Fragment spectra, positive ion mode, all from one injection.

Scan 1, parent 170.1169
- mz:55.0539 ab:61 <C4H7+ (C5H9NO2 lost)>
- mz:57.0695 ab:15 <C4H9+ (C5H7NO2 lost)>
- mz:67.0537 ab:13 <C5H7+ (C4H9NO2 lost)>
- mz:79.0536 ab:26 <C6H7+ (C3H9NO2 lost)>
- mz:83.0849 ab:25 <C6H11+ (C3H5NO2 lost)>
- mz:86.0594 ab:13 <C4H8NO+ (C5H8O lost)>
- mz:92.0488 ab:55 <C6H6N+ (C3H10O2 lost)>
- mz:93.0566 ab:100 <C6H7N+•>
- mz:97.1005 ab:19 <C7H13+ (C2H3NO2 lost)>
- mz:107.0847 ab:18 <C8H11+ (CH5NO2 lost)>
Assignment: Ion formula C9H16NO2+; adduct and structure open. Observed at 10.0 min.

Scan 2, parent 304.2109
- mz:60.0802 ab:11 <C3H10N+>
- mz:85.0276 ab:100 <C4H5O2+>
- mz:103.0381 ab:4 <C4H7O3+>
- mz:125.0950 ab:5 <C8H13O+ (C7H17NO4 lost)>
- mz:145.0485 ab:8 <C6H9O4+ (C9H21NO lost)>
- mz:304.2106 ab:20 <precursor>
Assignment: Lipid: CAR 8:0;O (C15H29NO5, [M+H]+). Observed at 10.1 min.

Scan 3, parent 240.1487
- mz:55.0539 ab:6
- mz:57.0694 ab:11
- mz:84.9591 ab:8
- mz:106.0643 ab:36 <C7H8N+ (*Nc1ccccc1C)>
- mz:108.0799 ab:61 <C7H10N+ (*Nc1ccccc1C)>
- mz:116.0486 ab:7 <C8H6N+ (C7H12N2 lost)>
- mz:133.0751 ab:73 <C8H9N2+ (*C(=N)Nc1ccccc1C)>
- mz:223.1217 ab:16 <C15H15N2+ (NH3 lost)>
- mz:226.0415 ab:12
- mz:240.1483 ab:100 <precursor>
Assignment: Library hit: Ditolylguanidine; C15H17N3; [M+H]+; C(=N)(Nc1ccccc1C)Nc1ccccc1C. Class: Benzene and substituted derivatives. Observed at 10.2 min.

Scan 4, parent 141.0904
- mz:56.9643 ab:14
- mz:67.0537 ab:26 <C5H7+ (C3H6O2 lost)>
- mz:71.0486 ab:14 <C4H7O+ (C4H6O lost)>
- mz:81.0329 ab:9 <C5H5O+ (C3H8O lost)>
- mz:95.0484 ab:11 <C6H7O+ (C2H6O lost)>
- mz:95.0848 ab:12 <C7H11+ (CH2O2 lost)>
- mz:113.0182 ab:21
- mz:113.0590 ab:100 <C6H9O2+ (C2H4 lost)>
- mz:114.0453 ab:10
- mz:115.0535 ab:27
Assignment: C8H13O2+; most likely C8H12O2 as [M+H]+. No structure assigned. Observed at 10.3 min.
Structure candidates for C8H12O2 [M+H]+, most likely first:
  3-Ethoxy-2-cyclohexen-1-one, CCOC1=CC(=O)CCC1 0.10
  ethyl hex-5-ynoate, C#CCCCC(=O)OCC 0.04
  none of these 0.86

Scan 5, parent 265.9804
- mz:117.0565 ab:75 <C8H7N+•>
- mz:143.0721 ab:37 <C10H9N+•>
- mz:145.0514 ab:13 <C9H7NO+•>
- mz:169.0513 ab:7
- mz:187.0617 ab:4
- mz:195.9749 ab:7 <C8H7BrN+ (C3H2O2 lost)>
- mz:220.9824 ab:4
- mz:223.9696 ab:100 <C9H7BrNO+ (C2H2O lost)>
- mz:265.9799 ab:12 <precursor>
Assignment: Tentative composition C11H9BrNO2+. Observed at 10.4 min.

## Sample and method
Organism or sample type: Homo sapiens
MS platform: Orbitrap Fusion Lumos
Material: plasma (NIST RM 8231 suite)
Extract: cold ethanol protein precipitation
Method: C18 HSS T3, positive mode
Group: suite 1 material C
Data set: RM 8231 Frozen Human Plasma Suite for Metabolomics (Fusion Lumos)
